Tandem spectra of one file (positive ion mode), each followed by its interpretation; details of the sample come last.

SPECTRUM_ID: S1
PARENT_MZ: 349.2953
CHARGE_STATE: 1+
83.0858 = 2
85.1014 = 19 "C6H13+"
87.0441 = 2
89.0599 = 100
97.1015 = 2
99.1169 = 2
107.0704 = 6 "C4H11O3+"
133.0861 = 38
151.0968 = 7
177.1124 = 7
195.1229 = 24 "C8H19O5+ (loss of C11H22)"
243.2323 = 1
349.2989 = 4 "C19H41O5+ precursor"
//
The ion is C19H41O5+. Class: Organooxygen compounds. Confidence 1.00. RT = 640 s

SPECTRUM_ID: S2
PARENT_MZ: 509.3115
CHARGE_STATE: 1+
81.0701 = 14 "C6H9+"
99.0805 = 20 "C6H11O+"
135.1169 = 4
139.0755 = 6 "C8H11O2+"
149.1327 = 5 "C11H17+"
151.1119 = 5
179.1069 = 8 "C11H15O2+"
185.1174 = 100 "C10H17O3+"
205.1953 = 5 "C15H25+"
233.1902 = 17 "C16H25O+"
243.1745 = 7 "C17H23O+"
261.1851 = 15 "C17H25O2+"
279.1955 = 6 "C17H27O3+"
289.1797 = 9 "C18H25O3+"
307.1902 = 9 "C18H27O4+"
395.2795 = 5 "C23H39O5+ (loss of C5H6O3)"
423.2745 = 58 "C24H39O6+ (loss of C4H6O2)"
509.3114 = 8 "C28H45O8+ precursor"
//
The ion is C28H45O8+. Class: Carboxylic acids and derivatives. Confidence 0.96. RT = 644 s

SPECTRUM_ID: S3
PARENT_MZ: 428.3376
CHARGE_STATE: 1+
83.0859 = 9 "C6H11+"
109.1013 = 9 "C8H13+"
113.0599 = 13 "C6H9O2+"
117.0548 = 23 "C5H9O3+"
123.1170 = 13
151.1121 = 10
153.0912 = 26 "C9H13O2+"
155.1071 = 12 "C9H15O2+"
163.1119 = 10 "C11H15O+"
191.1434 = 15 "C13H19O+"
193.1589 = 24 "C13H21O+"
195.1382 = 42 "C12H19O2+"
231.2109 = 11 "C17H27+ (loss of C7H19NO5)"
239.1646 = 12 "C14H23O3+ (loss of C10H23NO2)"
333.2789 = 26 "C22H37O2+ (loss of C2H9NO3)"
343.2637 = 50 "C23H35O2+ (loss of CH11NO3)"
361.2744 = 100 "C23H37O3+ (loss of CH9NO2)"
379.2851 = 61 "C23H39O4+ (loss of CH7NO)"
//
Ion formula probably C24H46NO5+. Confidence 0.87. RT = 646 s

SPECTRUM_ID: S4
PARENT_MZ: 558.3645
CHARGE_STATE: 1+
81.0701 = 12 "C6H9+"
99.0806 = 46 "C6H11O+"
101.0598 = 100 "C5H9O2+"
119.0704 = 19 "C5H11O3+"
179.1068 = 11 "C11H15O2+"
185.1175 = 10 "C10H17O3+"
187.1331 = 14 "C10H19O3+"
199.1331 = 10 "C11H19O3+"
233.1903 = 21 "C16H25O+"
243.1746 = 10 "C17H23O+"
261.1851 = 26 "C17H25O2+"
279.1956 = 9 "C17H27O3+"
289.1798 = 16 "C18H25O3+"
307.1903 = 22 "C18H27O4+"
325.2011 = 9 "C18H29O5+"
423.2746 = 47 "C24H39O6+ (loss of C5H13NO3)"
523.3273 = 11 "C29H47O8+ (loss of H2O + NH3)"
541.3377 = 94 "C29H49O9+ (loss of NH3)"
//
Likely formula C29H48O9 ([M+NH4]+, ion C29H52NO9+). Confidence 0.96. RT = 646 s

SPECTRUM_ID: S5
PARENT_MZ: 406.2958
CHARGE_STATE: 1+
119.0857 = 10 "C9H11+"
137.1327 = 8 "C10H17+"
145.1013 = 10 "C11H13+"
147.1170 = 31 "C11H15+"
159.1169 = 10 "C12H15+"
165.1277 = 20 "C11H17O+"
171.1169 = 7 "C13H15+"
173.0963 = 15 "C12H13O+"
175.1121 = 7 "C12H15O+"
187.1120 = 18 "C13H15O+"
187.1482 = 12 "C14H19+"
201.1641 = 11 "C15H21+"
215.1434 = 23 "C15H19O+ (loss of C9H21NO3)"
229.1590 = 72 "C16H21O+ (loss of C8H19NO3)"
311.2363 = 16 "C22H31O+ (loss of C2H9NO3)"
321.2213 = 26 "C23H29O+ (loss of CH11NO3)"
339.2325 = 100 "C23H31O2+ (loss of CH9NO2)"
357.2430 = 75 "C23H33O3+ (loss of CH7NO)"
//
The ion is C24H40NO4+. Confidence 1.00. RT = 647 s

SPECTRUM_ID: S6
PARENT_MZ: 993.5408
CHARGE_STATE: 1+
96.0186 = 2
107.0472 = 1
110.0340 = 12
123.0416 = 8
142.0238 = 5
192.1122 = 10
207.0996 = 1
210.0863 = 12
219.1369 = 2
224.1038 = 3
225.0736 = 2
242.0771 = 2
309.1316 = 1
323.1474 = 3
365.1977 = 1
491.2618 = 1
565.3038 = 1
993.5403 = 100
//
No confident match or formula. RT = 648 s

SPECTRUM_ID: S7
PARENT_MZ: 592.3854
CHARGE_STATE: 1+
113.0597 = 27 "C6H9O2+"
123.1170 = 15
151.1119 = 33
189.1638 = 19 "C14H21+"
191.1439 = 14 "C13H19O+"
219.1378 = 24 "C14H19O2+"
235.1693 = 15 "C15H23O2+"
343.2276 = 19 "C22H31O3+"
361.2378 = 30 "C22H33O4+"
493.3315 = 38 "C32H45O4+ (loss of CH9NO4)"
511.3428 = 74 "C32H47O5+ (loss of CH7NO3)"
521.3276 = 13 "C33H45O5+ (loss of H9NO3)"
529.3528 = 100 "C32H49O6+ (loss of CH5NO2)"
539.3364 = 49 "C33H47O6+ (loss of 2 H2O + NH3)"
543.3668 = 13
557.3474 = 96 "C33H49O7+ (loss of H2O + NH3)"
561.3800 = 14
575.3596 = 32 "C33H51O8+ (loss of NH3)"
//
Ion formula probably C33H54NO8+. Confidence 0.84. RT = 648 s

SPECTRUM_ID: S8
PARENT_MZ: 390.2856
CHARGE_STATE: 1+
83.0858 = 20 "C6H11+"
95.0855 = 29 "C7H11+"
97.0649 = 22 "C6H9O+"
101.0595 = 20 "C5H9O2+"
109.1011 = 12 "C8H13+"
111.0442 = 100 "C6H7O2+"
115.0755 = 74 "C6H11O2+"
129.0547 = 70 "C6H9O3+"
141.0910 = 24 "C8H13O2+"
143.0704 = 58 "C7H11O3+"
153.1273 = 26 "C10H17O+"
161.0813 = 66 "C7H13O4+"
163.1483 = 13 "C12H19+"
166.1319 = 19
186.1000 = 12
322.2253 = 23
340.2359 = 46
349.2355 = 25
//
Likely formula C20H36O6 ([M+NH4]+, ion C20H40NO6+). Class: Fatty Acyls. Confidence 0.94. RT = 649 s

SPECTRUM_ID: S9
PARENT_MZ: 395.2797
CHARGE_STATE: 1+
83.0858 = 100 "C6H11+"
119.0856 = 11 "C9H11+"
147.1173 = 11 "C11H15+"
149.1326 = 11 "C11H17+"
171.1172 = 20 "C13H15+"
175.1119 = 15 "C12H15O+"
189.1643 = 12 "C14H21+"
239.1287 = 13 "C13H19O4+ (loss of C10H20O)"
249.1851 = 20 "C16H25O2+ (loss of C7H14O3)"
277.1796 = 15 "C17H25O3+ (loss of C6H14O2)"
295.1906 = 48 "C17H27O4+ (loss of C6H12O)"
313.2530 = 26 "C22H33O+ (loss of CH6O4)"
321.2064 = 10 "C19H29O4+ (loss of C4H10O)"
323.2380 = 15 "C23H31O+ (loss of H8O4)"
331.2635 = 26 "C22H35O2+ (loss of CH2O2 + H2O)"
341.2482 = 49 "C23H33O2+ (loss of 3 H2O)"
359.2585 = 62 "C23H35O3+ (loss of 2 H2O)"
377.2687 = 49 "C23H37O4+ (loss of H2O)"
//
The ion is C23H39O5+. Confidence 0.97. RT = 650 s

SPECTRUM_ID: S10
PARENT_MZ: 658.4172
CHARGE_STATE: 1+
81.0701 = 12 "C6H9+"
89.0599 = 7 "C4H9O2+"
99.0805 = 12 "C6H11O+"
101.0599 = 100 "C5H9O2+"
119.0705 = 9 "C5H11O3+"
133.0864 = 5 "C6H13O3+"
187.1332 = 5 "C10H19O3+"
199.1330 = 26 "C11H19O3+"
227.2010 = 22 "C14H27O2+"
283.2053 = 5 "C20H27O+"
301.2164 = 12 "C20H29O2+"
319.2274 = 6 "C20H31O3+"
329.2117 = 13 "C21H29O3+"
347.2214 = 7 "C21H31O4+"
375.2163 = 8
523.3292 = 5
609.3639 = 30 "C33H53O10+ (loss of CH7NO)"
641.3883 = 7 "C34H57O11+ (loss of NH3)"
//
Likely formula C34H56O11 ([M+NH4]+, ion C34H60NO11+). Confidence 0.87. RT = 651 s

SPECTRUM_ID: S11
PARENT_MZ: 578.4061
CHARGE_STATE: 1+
83.0858 = 13 "C6H11+"
113.0599 = 16 "C6H9O2+"
147.1169 = 13 "C11H15+"
151.1118 = 15
191.1431 = 17 "C13H19O+"
219.1382 = 34 "C14H19O2+"
233.1537 = 27 "C15H21O2+"
237.1484 = 14 "C14H21O3+"
251.1632 = 14
461.3417 = 18 "C32H45O2+ (loss of CH11NO5)"
479.3531 = 25 "C32H47O3+ (loss of CH9NO4)"
489.3364 = 19 "C33H45O3+ (loss of H11NO4)"
497.3632 = 21 "C32H49O4+ (loss of CH7NO3)"
507.3473 = 37 "C33H47O4+ (loss of H9NO3)"
515.3735 = 51 "C32H51O5+ (loss of CH5NO2)"
525.3577 = 36 "C33H49O5+ (loss of 2 H2O + NH3)"
543.3683 = 83 "C33H51O6+ (loss of H2O + NH3)"
561.3792 = 100 "C33H53O7+ (loss of NH3)"
//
Likely formula C33H52O7 ([M+NH4]+, ion C33H56NO7+). Confidence 0.91. RT = 653 s

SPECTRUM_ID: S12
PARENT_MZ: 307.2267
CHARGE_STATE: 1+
83.0858 = 32 "C6H11+"
95.0855 = 48 "C7H11+"
97.1013 = 55 "C7H13+"
109.0649 = 54 "C7H9O+ (loss of C12H22O2)"
119.0857 = 82 "C9H11+ (loss of C10H20O3)"
123.0805 = 87 "C8H11O+ (loss of C11H20O2)"
123.1169 = 58
137.1327 = 27 "C10H17+ (loss of C9H14O3)"
147.1169 = 43 "C11H15+ (loss of C8H16O3)"
159.1170 = 27 "C12H15+ (loss of C7H16O3)"
165.1276 = 98 "C11H17O+ (loss of C8H14O2)"
173.1325 = 45 "C13H17+ (loss of C6H14O3)"
187.1483 = 45 "C14H19+ (loss of C5H12O3)"
193.1225 = 98 "C12H17O2+ (loss of C7H14O)"
209.1174 = 100 "C12H17O3+ (loss of C7H14)"
211.1331 = 66 "C12H19O3+ (loss of C7H12)"
271.2055 = 38 "C19H27O+ (loss of 2 H2O)"
307.2278 = 83 "C19H31O3+ precursor"
//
The ion is C19H31O3+. Confidence 0.99. RT = 653 s

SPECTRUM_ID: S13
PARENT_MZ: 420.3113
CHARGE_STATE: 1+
83.0857 = 5 "C6H11+"
119.0857 = 2
137.1325 = 3
149.1326 = 3
153.1275 = 10 "C10H17O+"
159.1170 = 21 "C12H15+"
171.1170 = 2
173.1325 = 2
183.1170 = 7 "C14H15+"
187.1118 = 33 "C13H15O+"
199.1118 = 100 "C14H15O+"
201.1275 = 4
227.1433 = 5 "C16H19O+ (loss of C9H23NO3)"
307.2421 = 2
325.2527 = 8 "C23H33O+ (loss of C2H9NO3)"
335.2370 = 6 "C24H31O+ (loss of CH11NO3)"
353.2479 = 28 "C24H33O2+ (loss of CH9NO2)"
371.2585 = 40 "C24H35O3+ (loss of CH7NO)"
//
The ion is C25H42NO4+. Confidence 0.98. RT = 654 s

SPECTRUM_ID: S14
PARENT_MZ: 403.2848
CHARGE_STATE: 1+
83.0858 = 5 "C6H11+"
119.0858 = 3
137.1327 = 3
149.1328 = 2
153.1276 = 12 "C10H17O+"
159.1170 = 27 "C12H15+"
173.1326 = 3
183.1170 = 7 "C14H15+"
187.1120 = 35 "C13H15O+"
199.1120 = 100 "C14H15O+"
199.1489 = 3
201.1275 = 3
227.1435 = 6 "C16H19O+ (loss of C9H20O3)"
307.2417 = 3
325.2526 = 6 "C23H33O+ (loss of C2H6O3)"
335.2371 = 6 "C24H31O+ (loss of CH8O3)"
353.2480 = 20 "C24H33O2+ (loss of CH6O2)"
371.2586 = 11 "C24H35O3+ (loss of CH4O)"
//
Ion formula probably C25H39O4+. Confidence 0.82. RT = 655 s

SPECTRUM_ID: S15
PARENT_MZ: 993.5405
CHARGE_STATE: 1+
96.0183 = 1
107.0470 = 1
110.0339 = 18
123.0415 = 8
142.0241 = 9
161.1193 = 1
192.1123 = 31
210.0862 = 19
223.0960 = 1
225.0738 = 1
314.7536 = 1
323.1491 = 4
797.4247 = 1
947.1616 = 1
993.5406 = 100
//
Unknown. RT = 656 s

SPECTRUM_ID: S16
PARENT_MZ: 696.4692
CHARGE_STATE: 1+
83.0857 = 11 "C6H11+"
123.1172 = 7
135.1172 = 10
151.1122 = 8
175.1484 = 14 "C13H19+"
179.1068 = 7 "C11H15O2+"
193.1588 = 43 "C13H21O+"
221.1542 = 43 "C14H21O2+"
233.1905 = 11 "C16H25O+"
261.1848 = 14 "C17H25O2+"
289.1794 = 9 "C18H25O3+"
307.1899 = 13 "C18H27O4+"
337.2393 = 8
355.2484 = 22 "C20H35O5+"
423.2745 = 100 "C24H39O6+"
441.2852 = 31 "C24H41O7+"
661.4328 = 14 "C38H61O9+ (loss of H2O + NH3)"
679.4407 = 19 "C38H63O10+ (loss of NH3)"
//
Ion formula probably C38H66NO10+. Confidence 0.59. RT = 657 s

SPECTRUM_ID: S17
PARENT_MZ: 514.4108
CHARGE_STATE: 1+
83.0857 = 18 "C6H11+"
109.1014 = 11 "C8H13+"
113.0599 = 24 "C6H9O2+"
119.0858 = 12 "C9H11+"
123.1170 = 11
133.1013 = 22 "C10H13+"
151.1120 = 10
169.1225 = 11 "C10H17O2+"
249.2217 = 10 "C17H29O+"
287.2733 = 29
305.2838 = 75 "C21H37O+"
387.3627 = 25 "C27H47O+ (loss of C2H9NO5)"
397.3468 = 15 "C28H45O+ (loss of CH11NO5)"
415.3575 = 75 "C28H47O2+ (loss of CH9NO4)"
433.3682 = 100 "C28H49O3+ (loss of CH7NO3)"
443.3522 = 11 "C29H47O3+ (loss of H9NO3)"
461.3632 = 17 "C29H49O4+ (loss of 2 H2O + NH3)"
479.3738 = 12 "C29H51O5+ (loss of H2O + NH3)"
//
Likely formula C29H52O6 ([M+NH4]+, ion C29H56NO6+). Class: Fatty Acyls. Confidence 0.97. RT = 658 s

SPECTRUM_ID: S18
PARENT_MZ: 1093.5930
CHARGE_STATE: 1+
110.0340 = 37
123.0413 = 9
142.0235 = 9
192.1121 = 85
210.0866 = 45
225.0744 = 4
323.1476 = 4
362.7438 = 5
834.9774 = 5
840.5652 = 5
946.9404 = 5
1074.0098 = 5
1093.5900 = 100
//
Not annotated. RT = 659 s

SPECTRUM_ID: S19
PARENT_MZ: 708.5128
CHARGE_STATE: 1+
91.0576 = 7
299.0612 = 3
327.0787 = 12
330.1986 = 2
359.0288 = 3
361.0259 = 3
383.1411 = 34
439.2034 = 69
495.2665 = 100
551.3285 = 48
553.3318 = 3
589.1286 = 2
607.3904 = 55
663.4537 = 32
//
Unassigned. RT = 660 s

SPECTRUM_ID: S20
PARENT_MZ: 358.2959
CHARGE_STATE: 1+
81.0701 = 7 "C6H9+"
83.0858 = 7 "C6H11+"
95.0856 = 16 "C7H11+"
97.1013 = 8 "C7H13+"
109.1014 = 10 "C8H13+"
137.0962 = 5 "C9H13O+"
151.1486 = 5 "C11H19+"
161.1328 = 5 "C12H17+ (loss of C8H23NO4)"
165.1278 = 6 "C11H17O+ (loss of C9H23NO3)"
207.2112 = 5 "C15H27+ (loss of C5H13NO4)"
245.2266 = 37 "C18H29+ (loss of C2H11NO4)"
263.2371 = 100 "C18H31O+ (loss of C2H9NO3)"
281.2475 = 20 "C18H33O2+ (loss of C2H7NO2)"
291.2318 = 34 "C19H31O2+ (loss of CH9NO2)"
295.2631 = 6 "C19H35O2+ (loss of CH5NO2)"
309.2426 = 10 "C19H33O3+ (loss of CH7NO)"
323.2586 = 7 "C20H35O3+ (loss of H2O + NH3)"
327.2532 = 25 "C19H35O4+ (loss of CH5N)"
//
The ion is C20H40NO4+. Confidence 1.00. RT = 662 s

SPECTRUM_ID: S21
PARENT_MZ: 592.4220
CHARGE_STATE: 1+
113.0598 = 18 "C6H9O2+"
123.0806 = 32 "C8H11O+"
123.1170 = 15
147.1170 = 13 "C11H15+"
151.1119 = 16
155.1067 = 21 "C9H15O2+"
165.1278 = 17 "C11H17O+"
193.1228 = 16 "C12H17O2+"
219.1382 = 15 "C14H19O2+"
233.1539 = 18 "C15H21O2+"
397.2744 = 13
479.3521 = 14 "C32H47O3+ (loss of C2H11NO4)"
489.3363 = 15 "C33H45O3+ (loss of CH13NO4)"
507.3479 = 23 "C33H47O4+ (loss of CH11NO3)"
515.3737 = 16 "C32H51O5+ (loss of C2H7NO2)"
525.3565 = 17 "C33H49O5+ (loss of CH9NO2)"
543.3686 = 20 "C33H51O6+ (loss of CH7NO)"
575.3954 = 100 "C34H55O7+ (loss of NH3)"
//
Ion formula probably C34H58NO7+. Confidence 0.81. RT = 662 s

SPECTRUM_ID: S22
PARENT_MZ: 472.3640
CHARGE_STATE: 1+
83.0857 = 17 "C6H11+"
99.0805 = 9 "C6H11O+"
113.0598 = 5 "C6H9O2+"
121.1013 = 4
129.0911 = 5 "C7H13O2+"
135.1169 = 10
137.1326 = 8 "C10H17+"
151.1119 = 6
175.1484 = 15 "C13H19+"
193.1589 = 57 "C13H21O+"
211.1696 = 8 "C13H23O2+"
221.1540 = 43 "C14H21O2+"
227.1645 = 5 "C13H23O3+"
239.1644 = 9 "C14H23O3+"
257.1749 = 16 "C14H25O4+"
337.2375 = 5
355.2485 = 100 "C20H35O5+ (loss of C6H15NO)"
455.3369 = 5 "C26H47O6+ (loss of NH3)"
//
The ion is C26H50NO6+. Confidence 0.99. RT = 663 s

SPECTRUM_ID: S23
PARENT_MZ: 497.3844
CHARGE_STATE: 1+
83.0857 = 10 "C6H11+"
95.0856 = 12 "C7H11+"
97.1013 = 15 "C7H13+"
109.1013 = 17 "C8H13+"
111.1170 = 9 "C8H15+"
123.1169 = 18
151.1119 = 12
221.2268 = 17 "C16H29+"
239.2372 = 44 "C16H31O+"
267.2321 = 37 "C17H31O2+"
305.2837 = 38 "C21H37O+ (loss of C8H16O5)"
387.3623 = 11 "C27H47O+ (loss of C2H6O5)"
397.3476 = 12 "C28H45O+ (loss of CH8O5)"
415.3574 = 54 "C28H47O2+ (loss of CH6O4)"
433.3683 = 100 "C28H49O3+ (loss of CH2O2 + H2O)"
443.3524 = 38 "C29H47O3+ (loss of 3 H2O)"
461.3631 = 22 "C29H49O4+ (loss of 2 H2O)"
479.3742 = 7 "C29H51O5+ (loss of H2O)"
//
Likely formula C29H52O6 ([M+H]+, ion C29H53O6+). Class: Fatty Acyls. Confidence 0.86. RT = 664 s

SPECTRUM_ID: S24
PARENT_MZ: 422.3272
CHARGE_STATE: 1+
109.1014 = 7 "C8H13+"
113.0599 = 12 "C6H9O2+"
123.1170 = 8
127.1119 = 100 "C8H15O+"
133.1013 = 10 "C10H13+"
135.1170 = 32
137.1327 = 14 "C10H17+"
189.1277 = 25 "C13H17O+"
193.1590 = 13 "C13H21O+"
217.1955 = 12 "C16H25+"
221.1540 = 13 "C14H21O2+"
245.1902 = 17 "C17H25O+ (loss of C8H19NO3)"
277.2163 = 15 "C18H29O2+ (loss of C7H15NO2)"
309.2410 = 7
345.2794 = 31 "C23H37O2+ (loss of C2H7NO2)"
355.2637 = 23 "C24H35O2+ (loss of CH9NO2)"
373.2743 = 30 "C24H37O3+ (loss of CH7NO)"
405.3003 = 8 "C25H41O4+ (loss of NH3)"
//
Ion formula probably C25H44NO4+. Confidence 0.81. RT = 665 s

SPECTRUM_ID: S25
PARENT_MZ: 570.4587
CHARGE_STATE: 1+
83.0857 = 8 "C6H11+"
85.1014 = 16 "C6H13+"
87.0444 = 3
89.0599 = 100 "C4H9O2+"
97.1013 = 6 "C7H13+"
109.1018 = 2
111.1168 = 2
117.0913 = 7 "C6H13O2+"
133.0860 = 54 "C6H13O3+"
177.1123 = 24 "C8H17O4+"
193.1591 = 3
221.1552 = 3
227.2011 = 55 "C14H27O2+"
239.1647 = 3
271.2637 = 6 "C17H35O2+"
371.2290 = 8 "C16H35O9+ (loss of C13H29N)"
447.3490 = 3
553.4316 = 11 "C29H61O9+ (loss of NH3)"
//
Likely formula C29H60O9 ([M+NH4]+, ion C29H64NO9+). Class: Organooxygen compounds. Confidence 0.95. RT = 665 s.
Ranked candidates for C29H60O9 [M+NH4]+: CCCCCCCCCCCCCOCCOCCOCCOCCOCCOCCOCCOCCO: 0.30; CC(C)CCCCCCCCCCOCCOCCOCCOCCOCCOCCOCCOCCO: 0.07; something else: 0.63

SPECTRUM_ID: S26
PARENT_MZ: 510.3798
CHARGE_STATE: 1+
81.0702 = 14 "C6H9+"
95.0857 = 5 "C7H11+"
109.1015 = 7 "C8H13+"
113.0599 = 4 "C6H9O2+"
121.1015 = 5
123.1170 = 100
135.1169 = 4
151.1120 = 4
159.1178 = 5 "C12H15+"
173.1329 = 4 "C13H17+"
177.1273 = 5 "C12H17O+"
233.1547 = 5 "C15H21O2+"
233.1903 = 10 "C16H25O+"
383.2953 = 6 "C26H39O2+ (loss of C3H13NO4)"
401.3061 = 4
411.2899 = 19 "C27H39O3+ (loss of C2H13NO3)"
429.2998 = 14 "C27H41O4+ (loss of C2H11NO2)"
461.3259 = 15 "C28H45O5+ (loss of CH7NO)"
//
The ion is C29H52NO6+. Confidence 0.96. RT = 666 s

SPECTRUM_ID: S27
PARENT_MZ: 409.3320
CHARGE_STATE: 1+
81.0702 = 17 "C6H9+"
83.0858 = 100 "C6H11+"
95.0856 = 29 "C7H11+"
97.1013 = 26 "C7H13+"
107.0857 = 14 "C8H11+"
109.1013 = 29 "C8H13+"
121.1014 = 17
123.1170 = 35
135.1169 = 20
137.1326 = 28 "C10H17+"
149.1327 = 14 "C11H17+"
219.2111 = 29 "C16H27+ (loss of C9H18O4)"
221.2267 = 12 "C16H29+ (loss of C9H16O4)"
265.2163 = 14 "C17H29O2+ (loss of C8H16O2)"
317.3205 = 28 "C23H41+ (loss of C2H4O4)"
345.3157 = 18 "C24H41O+ (loss of CH2O2 + H2O)"
363.3265 = 19 "C24H43O2+ (loss of CH2O2)"
373.3106 = 15 "C25H41O2+ (loss of 2 H2O)"
//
Ion formula probably C25H45O4+. Confidence 0.60. RT = 667 s

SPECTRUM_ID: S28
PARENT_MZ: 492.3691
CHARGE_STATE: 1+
83.0858 = 17 "C6H11+"
123.1170 = 20
137.1326 = 14 "C10H17+"
165.1276 = 26 "C11H17O+"
193.1226 = 40 "C12H17O2+"
211.1325 = 20 "C12H19O3+"
241.1954 = 16 "C18H25+"
305.2136 = 14
359.2223 = 40
377.2329 = 19 "C22H33O5+ (loss of C7H17N)"
393.3159 = 24 "C28H41O+ (loss of CH9NO4)"
403.3002 = 18 "C29H39O+ (loss of H11NO4)"
411.3256 = 16 "C28H43O2+ (loss of CH7NO3)"
421.3106 = 43 "C29H41O2+ (loss of H9NO3)"
429.3368 = 27 "C28H45O3+ (loss of CH5NO2)"
439.3213 = 28 "C29H43O3+ (loss of 2 H2O + NH3)"
457.3320 = 41 "C29H45O4+ (loss of H2O + NH3)"
475.3423 = 100 "C29H47O5+ (loss of NH3)"
//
Likely formula C29H46O5 ([M+NH4]+, ion C29H50NO5+). Confidence 0.97. RT = 667 s

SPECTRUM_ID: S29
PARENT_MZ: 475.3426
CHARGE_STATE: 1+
83.0857 = 49 "C6H11+"
107.0857 = 33 "C8H11+"
123.1170 = 64
137.1328 = 45 "C10H17+"
163.1487 = 34 "C12H19+"
165.1277 = 62 "C11H17O+"
193.1225 = 93 "C12H17O2+"
211.1324 = 48 "C12H19O3+"
241.1955 = 41 "C18H25+"
359.2223 = 59 "C22H31O4+ (loss of C7H16O)"
393.3152 = 59 "C28H41O+ (loss of CH6O4)"
403.3008 = 52 "C29H39O+ (loss of H8O4)"
411.3258 = 40 "C28H43O2+ (loss of CH2O2 + H2O)"
421.3111 = 100 "C29H41O2+ (loss of 3 H2O)"
429.3369 = 57 "C28H45O3+ (loss of CH2O2)"
439.3217 = 40 "C29H43O3+ (loss of 2 H2O)"
457.3318 = 67 "C29H45O4+ (loss of H2O)"
475.3398 = 87 "C29H47O5+ precursor"
//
Ion formula probably C29H47O5+. Confidence 0.86. May be an in-source fragment of S28. RT = 667 s

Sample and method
Source given for the study: environmental samples
MS platform: Q Exactive
Sample: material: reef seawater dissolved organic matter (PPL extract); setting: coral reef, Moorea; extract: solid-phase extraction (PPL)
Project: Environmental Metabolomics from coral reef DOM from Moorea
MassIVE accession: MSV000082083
